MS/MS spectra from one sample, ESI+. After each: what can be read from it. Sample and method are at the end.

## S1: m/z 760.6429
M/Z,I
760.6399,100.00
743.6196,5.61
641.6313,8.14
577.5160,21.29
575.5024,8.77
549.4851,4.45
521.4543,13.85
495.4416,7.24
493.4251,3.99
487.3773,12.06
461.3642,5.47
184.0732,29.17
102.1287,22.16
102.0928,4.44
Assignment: Level 4: C47H86NO6+. Retention 9.2 min.
Peak formulas, by exact mass: 102.1287 C6H16N+; 184.0732 C9H12O4+•; 461.3642 C29H49O4+; 487.3773 C31H51O4+; 493.4251 C31H57O4+; 495.4416 C31H59O4+; 521.4543 C33H61O4+; 549.4851 C35H65O4+; 575.5024 C37H67O4+; 577.5160 C37H69O4+; 743.6196 C47H83O6+; 760.6399 precursor

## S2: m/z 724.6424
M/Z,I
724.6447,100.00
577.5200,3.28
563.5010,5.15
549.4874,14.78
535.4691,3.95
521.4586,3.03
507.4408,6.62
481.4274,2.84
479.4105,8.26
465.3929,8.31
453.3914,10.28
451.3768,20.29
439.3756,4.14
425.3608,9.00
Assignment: Ion formula C44H86NO6+; adduct and structure open. Class: Glycerolipids. Estimated probability 1.00. Retention 9.3 min.
Peak formulas, by exact mass: 425.3608 C26H49O4+; 439.3756 C27H51O4+; 451.3768 C28H51O4+; 453.3914 C28H53O4+; 465.3929 C29H53O4+; 479.4105 C30H55O4+; 481.4274 C30H57O4+; 507.4408 C32H59O4+; 521.4586 C33H61O4+; 535.4691 C34H63O4+; 549.4874 C35H65O4+; 563.5010 C36H67O4+; 577.5200 C37H69O4+; 724.6447 precursor

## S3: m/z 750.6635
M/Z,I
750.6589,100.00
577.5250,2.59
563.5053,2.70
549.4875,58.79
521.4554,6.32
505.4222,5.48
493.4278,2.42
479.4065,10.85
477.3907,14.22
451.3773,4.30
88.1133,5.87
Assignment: [M+NH4]+ of TG 43:2, C46H84O6 (rule-based lipid annotation). Retention 9.5 min.
Peak formulas, by exact mass: 451.3773 C28H51O4+; 477.3907 C30H53O4+; 479.4065 C30H55O4+; 493.4278 C31H57O4+; 505.4222 C32H57O4+; 521.4554 C33H61O4+; 549.4875 C35H65O4+; 563.5053 C36H67O4+; 750.6589 precursor

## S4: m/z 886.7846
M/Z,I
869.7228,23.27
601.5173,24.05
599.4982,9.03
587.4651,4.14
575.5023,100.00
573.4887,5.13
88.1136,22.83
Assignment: Ion formula C56H104NO6+; adduct and structure open. Class: Glycerolipids. Estimated probability 0.99. Retention 9.7 min.
Peak formulas, by exact mass: 573.4887 C37H65O4+; 575.5023 C37H67O4+; 587.4651 C37H63O5+; 601.5173 C39H69O4+

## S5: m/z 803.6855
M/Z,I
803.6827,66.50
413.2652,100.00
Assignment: Ion formula C49H91N2O6+; adduct and structure open. Another ion of the same compound would help confirm this. Estimated probability 0.92. Retention 9.3 min.
Peak formulas, by exact mass: 413.2652 C21H37N2O6+; 803.6827 precursor

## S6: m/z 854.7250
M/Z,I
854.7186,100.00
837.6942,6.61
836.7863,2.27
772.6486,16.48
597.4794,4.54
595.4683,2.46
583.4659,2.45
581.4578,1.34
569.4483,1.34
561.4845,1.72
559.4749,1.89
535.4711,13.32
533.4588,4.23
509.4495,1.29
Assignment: Ion formula C54H96NO6+; adduct and structure open. Estimated probability 0.95. Retention 9.8 min.
Peak formulas, by exact mass: 533.4588 C34H61O4+; 535.4711 C34H63O4+; 559.4749 C36H63O4+; 561.4845 C36H65O4+; 581.4578 C38H61O4+; 595.4683 C39H63O4+; 597.4794 C38H63NO4+•; 772.6486 C48H86NO6+; 837.6942 C54H93O6+; 854.7186 precursor

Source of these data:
Organism: Homo sapiens
Clinical group: healthy control
Treatment: peak exercise
Material: plasma
Method: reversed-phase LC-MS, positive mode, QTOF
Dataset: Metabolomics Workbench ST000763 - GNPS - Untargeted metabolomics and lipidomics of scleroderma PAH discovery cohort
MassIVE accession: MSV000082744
